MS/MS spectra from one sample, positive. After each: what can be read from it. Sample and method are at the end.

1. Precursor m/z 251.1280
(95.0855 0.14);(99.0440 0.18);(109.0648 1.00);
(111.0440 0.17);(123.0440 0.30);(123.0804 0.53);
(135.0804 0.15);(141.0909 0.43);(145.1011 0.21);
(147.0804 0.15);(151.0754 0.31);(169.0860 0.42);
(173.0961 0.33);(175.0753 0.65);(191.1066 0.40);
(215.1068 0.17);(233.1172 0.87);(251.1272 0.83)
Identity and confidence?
Ion formula C14H19O4+; adduct and structure open. Estimated probability 1.00. RT 297 s.
Peak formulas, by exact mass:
- m/z 95.0855 C7H11+
- m/z 99.0440 C5H7O2+
- m/z 109.0648 C7H9O+
- m/z 111.0440 C6H7O2+
- m/z 123.0440 C7H7O2+
- m/z 141.0909 C8H13O2+
- m/z 147.0804 C10H11O+
- m/z 151.0754 C9H11O2+
- m/z 169.0860 C9H13O3+ (loss of C5H6O)
- m/z 173.0961 C12H13O+ (loss of C2H6O3)
- m/z 175.0753 C11H11O2+ (loss of C3H8O2)
- m/z 191.1066 C12H15O2+ (loss of C2H4O2)
- m/z 215.1068 C14H15O2+ (loss of 2 H2O)
- m/z 233.1172 C14H17O3+ (loss of H2O)
- m/z 251.1272 precursor

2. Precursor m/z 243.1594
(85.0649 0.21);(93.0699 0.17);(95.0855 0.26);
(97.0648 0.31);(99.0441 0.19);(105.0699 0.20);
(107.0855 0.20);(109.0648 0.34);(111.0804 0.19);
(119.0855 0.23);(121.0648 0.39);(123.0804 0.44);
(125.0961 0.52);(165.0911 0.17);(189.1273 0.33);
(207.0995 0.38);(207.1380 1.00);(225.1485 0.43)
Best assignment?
Ion C13H23O4+, likely [M+H]+ of C13H22O4; structure open. Estimated probability 0.92. RT 298 s.
Peak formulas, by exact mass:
- m/z 85.0649 C5H9O+
- m/z 93.0699 C7H9+
- m/z 95.0855 C7H11+
- m/z 97.0648 C6H9O+
- m/z 99.0441 C5H7O2+
- m/z 105.0699 C8H9+
- m/z 107.0855 C8H11+
- m/z 109.0648 C7H9O+
- m/z 111.0804 C7H11O+
- m/z 119.0855 C9H11+
- m/z 165.0911 C10H13O2+ (loss of C3H10O2)
- m/z 189.1273 C13H17O+ (loss of 3 H2O)
- m/z 207.1380 C13H19O2+ (loss of 2 H2O)
- m/z 225.1485 C13H21O3+ (loss of H2O)

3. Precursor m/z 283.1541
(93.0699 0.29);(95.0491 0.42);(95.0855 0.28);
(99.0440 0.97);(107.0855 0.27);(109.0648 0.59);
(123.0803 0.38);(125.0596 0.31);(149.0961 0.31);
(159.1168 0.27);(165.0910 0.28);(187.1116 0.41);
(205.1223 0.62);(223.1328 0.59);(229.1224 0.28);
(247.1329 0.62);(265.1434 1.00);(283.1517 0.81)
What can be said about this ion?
No confident match or formula. RT 295 s.

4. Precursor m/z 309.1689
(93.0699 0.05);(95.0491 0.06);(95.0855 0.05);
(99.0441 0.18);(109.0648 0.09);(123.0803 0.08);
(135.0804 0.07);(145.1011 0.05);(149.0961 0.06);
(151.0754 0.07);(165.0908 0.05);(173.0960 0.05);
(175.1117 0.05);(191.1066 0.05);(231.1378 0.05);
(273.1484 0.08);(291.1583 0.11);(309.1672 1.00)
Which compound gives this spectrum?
No annotation. RT 297 s.

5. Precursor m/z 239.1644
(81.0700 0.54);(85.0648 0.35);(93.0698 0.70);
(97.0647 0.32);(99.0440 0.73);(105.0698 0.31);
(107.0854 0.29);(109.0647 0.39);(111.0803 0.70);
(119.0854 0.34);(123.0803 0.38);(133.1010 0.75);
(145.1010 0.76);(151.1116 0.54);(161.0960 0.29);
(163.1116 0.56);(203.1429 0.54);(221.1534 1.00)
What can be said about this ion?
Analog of 7-methylidene-10-oxo-4-propan-2-ylundec-5-enoic acid (C=C(C=CC(CCC(=O)O)C(C)C)CCC(C)=O); mass difference -14.0157, -CH2. That gives C14H22O3 ([M+H]+). Treat the relationship as a lead only. RT 300 s.
Peak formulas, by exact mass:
- m/z 81.0700 C6H9+
- m/z 85.0648 C5H9O+
- m/z 93.0698 C7H9+
- m/z 97.0647 C6H9O+
- m/z 99.0440 C5H7O2+
- m/z 105.0698 C8H9+
- m/z 107.0854 C8H11+
- m/z 109.0647 C7H9O+
- m/z 111.0803 C7H11O+
- m/z 119.0854 C9H11+
- m/z 161.0960 C11H13O+ (loss of C3H10O2)
- m/z 163.1116 C11H15O+ (loss of C3H8O2)
- m/z 203.1429 C14H19O+ (loss of 2 H2O)
- m/z 221.1534 C14H21O2+ (loss of H2O)

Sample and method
Source given for the study: environmental samples
MS platform: Q Exactive
Preparation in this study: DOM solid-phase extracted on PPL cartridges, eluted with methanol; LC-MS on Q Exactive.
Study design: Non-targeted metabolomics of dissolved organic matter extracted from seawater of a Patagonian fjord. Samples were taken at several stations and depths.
Sample: extract: PPL solid-phase extraction, methanol; setting: water depth 900 m; material: seawater dissolved organic matter (PPL extract)
Project: DOM - Patagonia Fjord
Tags: DOM, non-targted metabolomics, Sea water, Patagonia
